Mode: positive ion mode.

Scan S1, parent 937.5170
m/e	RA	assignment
109.028	51	C6H5O2+
127.040	9
139.039	5	C7H7O3+
169.048	100	C8H9O4+
170.054	6
205.163	4
211.059	11	C10H11O5+
212.061	4
331.105	24
332.103	6
408.217	5
439.361	7
457.369	11	C30H49O3+
Call: The ion is C49H77O17+. Likely class: Prenol lipids. (p = 0.94). Observed at 400 s.

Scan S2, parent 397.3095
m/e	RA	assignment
105.069	12
107.085	20	C8H11+
119.086	20	C9H11+
121.101	12	C9H13+
131.084	14	C10H11+
133.101	19	C10H13+
145.101	26	C11H13+
147.116	20	C11H15+
159.117	37	C12H15+
161.132	17	C12H17+
173.132	20	C13H17+
185.132	12	C14H17+
199.149	15
213.164	35	C16H21+
227.178	16	C17H23+
241.195	18	C18H25+
379.310	12
397.309	100	C27H41O2+ (precursor)
Call: The ion is C27H41O2+. Likely class: Steroids and steroid derivatives. (p = 0.99). Observed at 371 s.

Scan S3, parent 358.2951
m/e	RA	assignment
85.028	100	C4H5O2+
85.101	1
86.031	4
95.085	2
107.083	1
109.101	2
121.101	1
123.115	1
129.079	1
135.117	3
144.102	14	C7H14NO2+
147.118	2
175.147	1
197.189	9	C13H25O+
215.200	2
299.221	16	C17H31O4+ (loss of C3H9N)
300.225	4
358.294	35	C20H40NO4+ (precursor)
Call: CAR 13:0, C20H39NO4, [M+H]+; acylcarnitine by its class-specific fragments. Observed at 349 s.

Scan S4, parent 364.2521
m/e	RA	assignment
69.071	4
81.071	17
83.086	10	C6H11+
95.086	23	C7H11+
97.101	7	C7H13+
108.011	23	C2H6NO2S+
109.101	28	C8H13+
111.116	4
123.116	11	C9H15+
126.022	100	C2H8NO3S+
128.019	7
165.164	5
168.861	4
Call: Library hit: Tau-C16:0; C18H37NO4S; [M+H]+; CCCCCCCCCCCCCCCC(=O)NCCS(=O)(=O)O. Chain, branch and double-bond positions are not determined. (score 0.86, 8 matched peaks). Observed at 399 s.

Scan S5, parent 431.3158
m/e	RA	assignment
105.069	12	C8H9+
107.086	30	C8H11+
119.085	100	C9H11+
135.080	56	C9H11O+
143.087	10
145.104	8
157.101	8	C12H13+
169.101	9	C13H13+
197.134	8
225.163	13	C17H21+
243.176	9
252.184	8
269.191	12	C19H25O+
355.264	15	C24H35O2+ (loss of C3H8O2)
377.288	8
395.292	27	C27H39O2+ (loss of 2 H2O)
396.293	13
429.331	8
Call: The ion is C27H43O4+. (p = 1.00). Observed at 352 s.

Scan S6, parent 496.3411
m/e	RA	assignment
86.096	4	C5H12N+
104.107	27	C5H14NO+
105.110	2
125.000	7	C2H6O4P+
135.115	2
165.129	2
184.073	100	C5H15NO4P+
185.077	5
186.081	2
213.163	2
258.108	3
313.275	3
379.301	5
397.309	6
398.308	2
478.324	4
479.328	2
496.340	10	C24H51NO7P+ (precursor)
Call: Fragments are those of a lysophosphatidylcholine. Mass fits LPC 16:0, C24H50NO7P, as [M+H]+. Observed at 396 s.

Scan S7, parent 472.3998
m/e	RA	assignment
85.028	47	C4H5O2+
95.085	6	C7H11+
144.102	9	C7H14NO2+
147.118	4
153.126	5
241.142	4
255.158	4	C14H23O4+
269.175	5
283.188	6
297.205	6
325.233	4
339.255	4
395.313	3	C24H43O4+ (loss of C3H11NO)
431.245	9
449.258	5
454.381	4
470.382	7
472.399	100	C27H54NO5+ (precursor)
Call: Lipid: CAR 20:0;O (C27H53NO5, [M+H]+). Observed at 360 s.

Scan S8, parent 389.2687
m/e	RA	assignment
133.101	16	C10H13+
145.101	57	C11H13+
147.116	100	C11H15+
159.116	20	C12H15+
161.132	19	C12H17+
197.131	16
199.148	46	C15H19+
211.149	15	C16H19+
213.163	31	C16H21+
215.180	17	C16H23+
307.242	25	C23H31+ (loss of CH6O4)
309.258	31	C23H33+ (loss of CH4O4)
325.252	99	C23H33O+ (loss of CH2O2 + H2O)
326.255	24
335.236	28	C24H31O+ (loss of 3 H2O)
353.249	22
355.262	17
371.256	19	C24H35O3+ (loss of H2O)
Call: The ion is C24H37O4+. Likely class: Steroids and steroid derivatives. (p = 1.00). Observed at 349 s.

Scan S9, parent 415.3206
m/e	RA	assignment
109.100	10	C8H13+
119.086	13
133.100	14
145.101	23	C11H13+
147.116	13	C11H15+
159.117	19	C12H15+
161.133	10	C12H17+
171.116	13	C13H15+
173.133	14	C13H17+
199.148	16	C15H19+
213.163	21	C16H21+
215.178	9
227.180	17	C17H23+
254.203	10
255.210	14	C19H27+
289.217	13
397.310	100	C27H41O2+ (loss of H2O)
398.312	27
Call: [M+H-2H2O]+ of trihydroxycholestanoic acid (C27H46O5); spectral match. CC(CCCC(C)C1CCC2C3C(O)CC4CC(O)CCC4(C)C3CC(O)C12C)C(=O)O. Belongs to Lipids and lipid-like molecules > Steroids and steroid derivatives. Observed at 370 s.

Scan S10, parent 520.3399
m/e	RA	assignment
86.096	6	C5H12N+
104.107	23	C5H14NO+
105.109	2
124.999	10	C2H6O4P+
163.015	2
166.062	1
166.088	1
184.073	100	C5H15NO4P+
185.075	5
258.110	4	C8H21NO6P+
337.277	2
502.326	5
503.336	1
517.345	1
520.340	15	C26H51NO7P+ (precursor)
Call: lysophosphatidylcholine; LPC 18:2; C26H50NO7P; [M+H]+. Observed at 383 s.

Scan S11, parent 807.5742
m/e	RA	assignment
357.279	12	C24H37O2+
358.282	4
413.266	91
414.270	28
415.282	100
416.286	28
417.289	4
433.293	13
434.295	3
608.420	2
608.920	2
805.530	1
Call: The ion is C48H80NaO8+. Likely class: Steroids and steroid derivatives. (p = 0.96). Observed at 367 s.

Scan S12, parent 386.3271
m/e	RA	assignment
81.070	3
85.028	100	C4H5O2+
86.032	3
95.084	9
121.065	3
123.115	6
144.101	9	C7H14NO2+
151.145	3
327.252	20	C19H35O4+ (loss of C3H9N)
328.250	3
386.327	60	C22H44NO4+ (precursor)
Call: Fragments are those of a acylcarnitine. Mass fits CAR 15:0, C22H43NO4, as [M+H]+. Observed at 376 s.

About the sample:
Species: Acinonyx jubatus
Instrument: maXis
Method: C18 positive ESI maXis
Time: DAY 173
Health: healthy
Material: feces
Dataset: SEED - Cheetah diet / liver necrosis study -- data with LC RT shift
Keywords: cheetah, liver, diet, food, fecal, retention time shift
